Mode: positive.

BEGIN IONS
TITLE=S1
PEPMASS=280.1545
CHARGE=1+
280.155 100 precursor
262.144 14 C15H20NO3+ (H2O lost)
248.128 5 C14H18NO3+ (CH4O lost)
220.133 4 C13H18NO2+ (C2H4O2 lost)
120.081 4 C8H10N+
247.303 4
67.055 4 C5H7+
153.919 4
144.931 3
105.847 3
98.028 3
END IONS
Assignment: The ion is C15H22NO4+. (p = 0.92). RT 1.2 min.

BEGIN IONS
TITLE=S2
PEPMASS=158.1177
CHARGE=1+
95.086 100 C7H11+ (CH5NO2 lost)
125.002 94
140.107 85 C8H14NO+ (H2O lost)
97.101 54 C7H13+ (CH3NO2 lost)
106.992 41
97.008 39
158.117 38 precursor
56.050 26 C3H6N+
130.065 19
123.081 18 C8H11O+ (H2O + NH3 lost)
55.055 18 C4H7+
81.070 15 C6H9+ (C2H7NO2 lost)
122.096 15 C8H12N+ (2 H2O lost)
112.112 13 C7H14N+ (CH2O2 lost)
78.997 10
69.070 7 C5H9+ (C3H7NO2 lost)
70.065 7 C4H8N+ (C4H8O2 lost)
67.055 6 C5H7+ (C3H9NO2 lost)
END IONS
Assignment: The ion is C8H16NO2+. (p = 0.99). RT 1.3 min.

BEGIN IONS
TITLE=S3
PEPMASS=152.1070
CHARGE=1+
152.107 100 precursor
124.076 6 C7H10NO+ (C2H4 lost)
134.060 3
109.065 3 C7H9O+ (C2H5N lost)
110.060 3 C6H8NO+ (C3H6 lost)
123.068 2 C7H9NO+•
96.081 2 C6H10N+ (C3H4O lost)
137.083 2 C8H11NO+•
135.054 1
135.044 1
106.065 1 C7H8N+ (C2H6O lost)
124.112 1 C8H14N+ (CO lost)
124.084 1
81.070 1 C6H9+ (C3H5NO lost)
94.065 1 C6H8N+ (C3H6O lost)
107.085 1 C8H11+ (CH3NO lost)
121.028 1
106.073 1
END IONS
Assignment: The ion is C9H14NO+. (p = 0.92). RT 0.9 min.

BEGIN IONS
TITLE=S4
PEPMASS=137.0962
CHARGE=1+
137.096 100 precursor
67.055 44 C5H7+ (C4H6O lost)
81.070 41 C6H9+ (C3H4O lost)
109.101 37 C8H13+ (CO lost)
95.086 28 C7H11+ (C2H2O lost)
109.065 21 C7H9O+ (C2H4 lost)
91.054 21 C7H7+ (C2H6O lost)
93.070 16 C7H9+ (C2H4O lost)
79.054 14 C6H7+ (C3H6O lost)
95.049 13 C6H7O+ (C3H6 lost)
119.086 10 C9H11+ (H2O lost)
56.965 9
55.018 9 C3H3O+ (C6H10 lost)
122.073 7 C8H10O+•
119.049 6
107.085 5 C8H11+ (CH2O lost)
119.060 5
127.076 4
END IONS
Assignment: The ion is C9H13O+. (p = 1.00). RT 1.3 min.

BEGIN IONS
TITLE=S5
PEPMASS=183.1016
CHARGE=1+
99.044 100 C5H7O2+ (C5H8O lost)
183.101 49 precursor
123.080 32 C8H11O+ (C2H4O2 lost)
165.091 24 C10H13O2+ (H2O lost)
155.107 21 C9H15O2+ (CO lost)
137.096 19 C9H13O+ (CH2O2 lost)
127.075 18 C7H11O2+ (C3H4O lost)
95.085 13 C7H11+ (C3H4O3 lost)
125.060 13 C7H9O2+ (C3H6O lost)
71.050 11 C4H7O+
95.049 10 C6H7O+ (C4H8O2 lost)
109.065 10 C7H9O+ (C3H6O2 lost)
81.070 10 C6H9+
119.086 9 C9H11+ (CH2O2 + H2O lost)
137.060 9 C8H9O2+ (C2H6O lost)
93.070 9 C7H9+ (C3H6O3 lost)
141.091 9 C8H13O2+ (C2H2O lost)
109.101 7 C8H13+ (C2H2O3 lost)
END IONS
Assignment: The ion is C10H15O3+. (p = 1.00). RT 1.2 min.

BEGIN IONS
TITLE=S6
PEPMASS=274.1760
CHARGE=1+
115.087 100 C5H11N2O+
72.081 68 C4H10N+
86.097 55 C5H12N+
132.102 46 C6H14NO2+
143.082 42 C6H11N2O2+
203.139 22 C9H19N2O3+ (C3H5NO lost)
175.119 17
129.102 16 C6H13N2O+
175.106 15
157.098 14 C7H13N2O2+
144.066 13 C6H10NO3+
70.065 11 C4H8N+
161.093 11 C6H13N2O3+
60.056 9
185.128 8 C9H17N2O2+ (C3H7NO2 lost)
236.164 8
187.960 8
112.010 7
END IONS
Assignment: C12H24N3O4+; most likely C12H23N3O4 as [M+H]+. No structure assigned. (p = 0.96). RT 0.9 min.

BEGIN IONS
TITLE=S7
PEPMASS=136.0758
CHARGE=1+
136.076 100 precursor
91.054 21 C7H7+ (CH3NO lost)
119.049 9 C8H7O+ (NH3 lost)
118.065 4 C8H8N+ (H2O lost)
108.081 3 C7H10N+ (CO lost)
90.948 3
55.935 3
108.089 2
72.937 2
108.044 2 C6H6NO+ (C2H4 lost)
80.050 2 C5H6N+ (C3H4O lost)
93.057 2
119.035 2
94.029 1 C5H4NO+ (C3H6 lost)
93.070 1 C7H9+ (HNCO lost)
108.053 1
107.950 1
133.942 1
END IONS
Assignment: The ion is C8H10NO+. (p = 1.00). RT 1.1 min.

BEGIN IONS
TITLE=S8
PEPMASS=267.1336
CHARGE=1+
74.060 100 C3H8NO+
166.086 55 C9H12NO2+ from *NC(Cc1ccccc1)C(=O)O
120.081 43 C8H10N+ phenylalanine immonium
267.134 11 precursor
56.050 8 C3H6N+
221.128 8 C12H17N2O2+ (CH2O2 lost)
249.125 6
58.066 3 C3H8N+
84.044 3 C4H6NO+
101.071 2 C4H9N2O+
END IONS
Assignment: H-Thr-Phe-OH, C13H18N2O4, [M+H]+, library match (level 2). SMILES CC(O)C(N)C(=O)NC(Cc1ccccc1)C(=O)O. RT 0.9 min.

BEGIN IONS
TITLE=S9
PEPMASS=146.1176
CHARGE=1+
86.097 100 C5H12N+ (C2H4O2 lost)
118.065 47
100.112 28 C6H14N+ (CH2O2 lost)
100.076 12 C5H10NO+ (C2H6O lost)
146.117 9 precursor
128.050 9
87.044 6 C4H7O2+ (C3H9N lost)
91.054 5
128.071 4
82.065 4 C5H8N+ (C2H8O2 lost)
55.055 2
100.048 2
122.019 2
END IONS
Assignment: The ion is C7H16NO2+. (p = 1.00). RT 0.8 min.

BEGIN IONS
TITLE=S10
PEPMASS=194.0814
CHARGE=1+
135.044 100 C8H7O2+ (C2H5NO lost)
194.081 50 precursor
176.071 41 C10H10NO2+ (H2O lost)
58.066 30 C3H8N+
148.075 11 C9H10NO+ (CH2O2 lost)
176.144 5
107.049 5 C7H7O+ (C3H5NO2 lost)
176.107 3
120.081 3
134.060 2
176.034 2
135.080 2
END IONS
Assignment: The ion is C10H12NO3+. (p = 0.99). RT 1.4 min.
Ranked candidates for C10H11NO3 [M+H]+: Phenylacetylglycine, O=C(O)CNC(=O)Cc1ccccc1: 0.21 | not listed: 0.79

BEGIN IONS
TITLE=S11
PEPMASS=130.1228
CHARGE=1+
84.081 100 C5H10N+ (C2H6O lost)
95.086 25 C7H11+ (H2O + NH3 lost)
130.123 20 precursor
97.008 18
84.045 14
70.065 10 C4H8N+ (C3H8O lost)
67.055 8 C5H7+ (C2H9NO lost)
69.070 8 C5H9+ (C2H7NO lost)
71.049 6 C4H7O+ (C3H9N lost)
120.024 4
56.050 4
88.953 3
112.112 3
55.055 2
78.997 2
END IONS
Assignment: The ion is C7H16NO+. (p = 0.99). RT 1.1 min.

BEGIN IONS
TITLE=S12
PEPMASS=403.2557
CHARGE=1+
72.081 100 C4H10N+
157.134 86 C8H17N2O+
86.097 66 C5H12N+
185.128 49 C9H17N2O2+
219.133 30 C9H19N2O4+
201.123 12 C9H17N2O3+
191.102 12 C7H15N2O4+
120.066 10 C4H10NO3+
185.165 8 C10H21N2O+
132.101 5 C6H14NO2+
284.198 5 C14H26N3O3+
215.140 4
55.055 4 C4H7+
74.060 4 C3H8NO+
199.181 4
96.067 4
239.173 3
118.930 3
END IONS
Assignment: C18H35N4O6+; most likely C18H34N4O6 as [M+H]+. No structure assigned. (p = 0.97). RT 1.3 min.

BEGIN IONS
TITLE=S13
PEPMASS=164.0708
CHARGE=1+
164.071 100 precursor
120.044 19 C7H6NO+ (C2H4O lost)
136.075 6 C8H10NO+ (CO lost)
146.096 3
91.054 2 C7H7+ (C2H3NO2 lost)
147.044 2 C9H7O2+ (NH3 lost)
92.050 2 C6H6N+ (C3H4O2 lost)
122.060 2 C7H8NO+ (C2H2O lost)
146.060 2 C9H8NO+ (H2O lost)
94.065 2 C6H8N+ (C3H2O2 lost)
147.081 1
108.089 1
106.037 1
149.083 1
147.100 1
113.964 1
119.086 1
105.033 1 C7H5O+ (C2H5NO lost)
END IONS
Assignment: The ion is C9H10NO2+. (p = 0.98). RT 1.1 min.

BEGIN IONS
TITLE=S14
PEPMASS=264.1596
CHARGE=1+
264.160 100 precursor
246.150 17 C15H20NO2+ (H2O lost)
86.097 13 C5H12N+
120.081 8 C8H10N+
87.100 8
246.113 6
228.138 4 C15H18NO+ (2 H2O lost)
146.097 3 C10H12N+
160.076 3 C10H10NO+
145.101 3
218.117 3 C13H16NO2+ (C2H6O lost)
190.085 2
236.091 2
188.774 2
68.088 2
65.952 2
END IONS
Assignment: The ion is C15H22NO3+. (p = 0.97). RT 1.0 min.

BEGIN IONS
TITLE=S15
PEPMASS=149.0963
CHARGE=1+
105.034 100 C7H5O+ (C3H8 lost)
149.096 79 precursor
131.086 36 C10H11+ (H2O lost)
125.961 34
107.086 31 C8H11+ (C2H2O lost)
93.070 31 C7H9+ (C3H4O lost)
130.967 25
107.950 22
121.101 20
91.054 19 C7H7+ (C3H6O lost)
121.065 18 C8H9O+ (C2H4 lost)
105.070 14 C8H9+ (C2H4O lost)
79.054 10 C6H7+ (C4H6O lost)
121.028 10
89.940 7
95.049 6 C6H7O+ (C4H6 lost)
103.054 6 C8H7+ (C2H6O lost)
57.034 5 C3H5O+ (C7H8 lost)
END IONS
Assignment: The ion is C10H13O+. (p = 1.00). RT 1.3 min.

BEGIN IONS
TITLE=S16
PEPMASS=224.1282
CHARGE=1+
224.128 100 precursor
206.118 17 C12H16NO2+ (H2O lost)
178.123 10 C11H16NO+ (CH2O2 lost)
165.055 7 C9H9O3+ (C3H9N lost)
206.154 6
206.081 6
164.108 6 C10H14NO+ (C2H4O2 lost)
167.058 5 C8H9NO3+•
166.123 4 C10H16NO+ (C2H2O2 lost)
178.050 4
164.071 4 C9H10NO2+ (C3H8O lost)
93.070 4 C7H9+
120.082 4 C8H10N+
182.117 3 C10H16NO2+ (C2H2O lost)
121.065 3 C8H9O+
178.086 3 C10H12NO2+ (C2H6O lost)
136.076 3 C8H10NO+ (C4H8O2 lost)
126.092 2 C7H12NO+ (C5H6O2 lost)
END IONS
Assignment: The ion is C12H18NO3+. (p = 0.99). RT 1.2 min.

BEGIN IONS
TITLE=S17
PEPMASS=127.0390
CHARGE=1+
127.039 100 precursor
99.044 16 C5H7O2+ (CO lost)
109.029 15 C6H5O2+ (H2O lost)
81.034 12 C5H5O+ (CH2O2 lost)
81.070 11
71.049 11 C4H7O+ (C2O2 lost)
55.018 7 C3H3O+ (C3H4O2 lost)
67.935 6
109.065 5
53.039 5 C4H5+ (C2H2O3 lost)
83.049 4 C5H7O+ (CO2 lost)
85.065 3
110.024 3
56.965 3
69.034 3 C4H5O+ (C2H2O2 lost)
85.029 3 C4H5O2+ (C2H2O lost)
116.972 3
84.960 2
END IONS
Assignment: The ion is C6H7O3+. (p = 0.99). RT 1.1 min.

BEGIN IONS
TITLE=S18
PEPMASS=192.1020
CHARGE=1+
192.102 100 precursor
146.096 28 C10H12N+ (CH2O2 lost)
174.128 24
174.091 17 C11H12NO+ (H2O lost)
146.059 6 C9H8NO+ (C2H6O lost)
164.107 6 C10H14NO+ (CO lost)
164.034 5
133.065 5 C9H9O+ (C2H5NO lost)
164.070 4 C9H10NO2+ (C2H4 lost)
134.096 4 C9H12N+ (C2H2O2 lost)
148.111 3 C10H14N+ (CO2 lost)
136.075 3 C8H10NO+ (C3H4O lost)
150.091 3 C9H12NO+ (C2H2O lost)
132.081 3 C9H10N+ (C2H4O2 lost)
120.081 2 C8H10N+ (C3H4O2 lost)
129.081 2
END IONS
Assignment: The ion is C11H14NO2+. (p = 0.98). RT 1.0 min.

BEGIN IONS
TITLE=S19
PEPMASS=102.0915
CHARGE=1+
102.091 100 precursor
57.070 33 C4H9+ (CH3NO lost)
60.045 23 C2H6NO+ (C3H6 lost)
97.008 8
85.065 8 C5H9O+ (NH3 lost)
84.081 3 C5H10N+ (H2O lost)
53.003 1
78.997 1
58.066 1
84.044 1
56.050 1
END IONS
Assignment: The ion is C5H12NO+. (p = 1.00). RT 0.7 min.

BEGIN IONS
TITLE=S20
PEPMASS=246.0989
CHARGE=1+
246.098 100 precursor
187.050 44 C10H7N2O2+ (CH5N3 lost)
217.072 37 C10H9N4O2+ (CH3N lost)
229.072 36 C11H9N4O2+ (NH3 lost)
203.093 36 C10H11N4O+ (HNCO lost)
193.060 19 C7H7N5O2+•
133.076 7 C8H9N2+
159.055 6 C9H7N2O+ (C2H5N3O lost)
165.066 6 C8H9N2O2+ (C3H3N3 lost)
158.071 5 C9H8N3+ (C2H4N2O2 lost)
186.066 5 C10H8N3O+ (CH4N2O lost)
176.081 5 C9H10N3O+ (C2H2N2O lost)
161.071 3 C9H9N2O+ (C2H3N3O lost)
228.138 2
147.055 2 C8H7N2O+ (C3H5N3O lost)
144.044 2 C9H6NO+
118.065 2 C8H8N+
175.098 2 C9H11N4+ (C2HNO2 lost)
END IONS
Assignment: C11H12N5O2+; most likely C11H11N5O2 as [M+H]+. No structure assigned. (p = 1.00). RT 1.0 min.
Ranked candidates for C11H11N5O2 [M+H]+: N=C1NC(=O)C(=C2CCNC(=O)c3[nH]ccc32)N1: 0.50 | NC1=NC(=C2CNC(=O)c3[nH]ccc3C2)C(=O)N1: 0.06 | not listed: 0.44

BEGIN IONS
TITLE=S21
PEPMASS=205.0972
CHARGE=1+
188.071 100 C11H10NO2+ (NH3 lost)
146.060 84 C9H8NO+ (C2H5NO lost)
205.099 18 precursor
144.081 17 C10H10N+ (CH3NO2 lost)
120.081 15
159.092 12 C10H11N2+ (CH2O2 lost)
118.065 11 C8H8N+ (C3H5NO2 lost)
132.081 6 C9H10N+ (C2H3NO2 lost)
170.060 5 C11H8NO+ (H2O + NH3 lost)
145.101 4
187.086 3
161.071 3
160.076 3 C10H10NO+ (CH3NO lost)
135.080 2
177.102 2
130.065 2 C9H8N+ (C2H5NO2 lost)
163.112 2
END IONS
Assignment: Tryptophan, C11H12N2O2, [M+H]+, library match (level 2). SMILES c1cccc2[nH]cc(CC(N)C(=O)O)c12 Alternative with the same formula: O=C(O)CNCc1c[nH]c2ccccc12. RT 0.8 min.

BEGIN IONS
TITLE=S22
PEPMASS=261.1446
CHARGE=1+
86.097 100 C5H12N+
132.102 51 C6H14NO2+
84.045 31 C4H6NO+
198.113 17 C10H16NO3+ (CH5NO2 lost)
130.050 13 C5H8NO3+
244.118 9 C11H18NO5+ (NH3 lost)
261.146 6 precursor
170.118 4 C9H16NO2+ (C2H5NO3 lost)
124.075 4
69.070 4
187.090 3
102.055 2 C4H8NO2+
197.128 2
END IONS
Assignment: [M+H]+, C11H20N2O5, CC(C)CC(NC(=O)CCC(N)C(=O)O)C(=O)O, gamma-Glutamylleucine [level 2] Regioisomers cannot be ruled out by MS2. RT 0.8 min.

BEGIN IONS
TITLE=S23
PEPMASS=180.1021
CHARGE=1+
120.081 100 C8H10N+ (C2H4O2 lost)
180.101 24 precursor
162.091 10 C10H12NO+ (H2O lost)
152.107 8 C9H14NO+ (CO lost)
121.065 6 C8H9O+ (C2H5NO lost)
162.128 3
131.049 2
174.985 2
162.055 2
134.096 2
END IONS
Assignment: The ion is C10H14NO2+. (p = 1.00). RT 1.3 min.

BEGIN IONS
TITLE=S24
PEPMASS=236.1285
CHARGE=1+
236.128 100 precursor
190.123 18 C12H16NO+ (CH2O2 lost)
218.117 12 C13H16NO2+ (H2O lost)
172.112 6 C12H14N+ (CH2O2 + H2O lost)
148.112 5 C10H14N+ (C3H4O3 lost)
218.155 5
192.138 4 C12H18NO+ (CO2 lost)
138.127 4 C9H16N+ (C4H2O3 lost)
218.082 4
178.123 3 C11H16NO+ (C2H2O2 lost)
192.102 3 C11H14NO2+ (C2H4O lost)
70.065 3 C4H8N+
136.076 3 C8H10NO+
137.084 3 C8H11NO+•
103.035 2
159.070 2
111.030 2
END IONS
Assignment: The ion is C13H18NO3+. (p = 0.97). RT 1.0 min.
Ranked candidates for C13H17NO3 [M+H]+: 1-(2-hydroxy-2-phenylethyl)pyrrolidine-2-carboxylic acid, O=C(O)C1CCCN1CC(O)c1ccccc1: 0.05 | CC1=CC2(CCCCN3C(=O)CCC32)OC1=O: 0.04 | CC(=O)C(C)NC(Cc1ccccc1)C(=O)O (in silico): 0.03 | not listed: 0.88

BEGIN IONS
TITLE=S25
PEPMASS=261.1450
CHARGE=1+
86.097 100 C5H12N+
132.102 72 C6H14NO2+
84.045 35 C4H6NO+
198.113 17 C10H16NO3+ (CH5NO2 lost)
187.090 16
130.050 14 C5H8NO3+
124.076 13
244.118 10 C11H18NO5+ (NH3 lost)
261.147 7 precursor
233.094 6
86.060 4 C4H8NO+
102.037 4
74.006 3
142.050 3 C6H8NO3+
231.165 2
102.055 2 C4H8NO2+
169.087 2
END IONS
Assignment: Putatively gamma-Glutamylleucine (C11H20N2O5, [M+H]+): CC(C)CC(NC(=O)CCC(N)C(=O)O)C(=O)O Stereochemistry is not determined. RT 1.2 min.

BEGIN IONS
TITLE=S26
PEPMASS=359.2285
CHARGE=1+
86.097 100 C5H12N+
185.165 58 C10H21N2O+
72.081 48 C4H10N+
213.161 19 C11H21N2O2+
199.180 15 C11H23N2O+
147.076 7 C5H11N2O3+
189.123 7 C8H17N2O3+
129.102 7 C6H13N2O+
133.061 6 C4H9N2O3+
227.174 5
70.065 5 C4H8N+
143.118 5 C7H15N2O+
243.283 4
246.146 4
196.085 4
132.133 4
END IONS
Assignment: C16H31N4O5+; most likely C16H30N4O5 as [M+H]+. No structure assigned. (p = 0.97). RT 0.9 min.

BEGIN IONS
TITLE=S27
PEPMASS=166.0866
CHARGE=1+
120.081 100 C8H10N+ (CH2O2 lost)
166.086 29 precursor
142.967 8
138.055 5 C7H8NO2+ (C2H4 lost)
103.054 4
131.049 3
138.091 3
74.024 3
148.075 3
148.039 2
149.060 2
END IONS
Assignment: The ion is C9H12NO2+. Likely class: Carboxylic acids and derivatives. (p = 1.00). RT 1.2 min.

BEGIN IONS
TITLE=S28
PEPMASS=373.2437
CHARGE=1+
86.097 100 C5H12N+
185.165 77 C10H21N2O+
72.081 47 C4H10N+
147.077 36 C5H11N2O3+
213.160 30 C11H21N2O2+
161.092 18 C6H13N2O3+
130.050 14 C5H8NO3+
199.181 13 C11H23N2O+
70.066 8 C4H8N+
157.134 6 C8H17N2O+
99.119 5
173.001 5
65.908 4
66.973 4
54.927 3
END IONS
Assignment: C17H33N4O5+; most likely C17H32N4O5 as [M+H]+. No structure assigned. Likely class: Polypeptides. (p = 0.97). RT 1.0 min.
Ranked candidates for C17H32N4O5 [M+H]+: CCC(C)C(NC(=O)C(N)C(C)C)C(=O)NC(C)C(=O)NC(C)C(=O)O (in silico): 0.15 | not listed: 0.85

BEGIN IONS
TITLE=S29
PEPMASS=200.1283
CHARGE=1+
200.128 100 precursor
154.123 90 C9H16NO+ (CH2O2 lost)
88.039 69 C3H6NO2+
155.118 57
182.118 33 C10H16NO2+ (H2O lost)
81.070 29 C6H9+
172.144 21
119.086 19 C9H11+ (CH7NO3 lost)
93.070 15 C7H9+
154.087 12 C8H12NO2+ (C2H6O lost)
95.086 12 C7H11+
136.112 10 C9H14N+ (CH2O2 + H2O lost)
84.081 10 C5H10N+
137.096 9 C9H13O+ (CH5NO2 lost)
86.060 9 C4H8NO+
172.039 8
109.101 8 C8H13+ (C2H5NO3 lost)
182.082 8
END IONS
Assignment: The ion is C10H18NO3+. (p = 0.97). RT 1.0 min.

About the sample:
Source given for the study: environmental samples
Acquired on: Q Exactive
This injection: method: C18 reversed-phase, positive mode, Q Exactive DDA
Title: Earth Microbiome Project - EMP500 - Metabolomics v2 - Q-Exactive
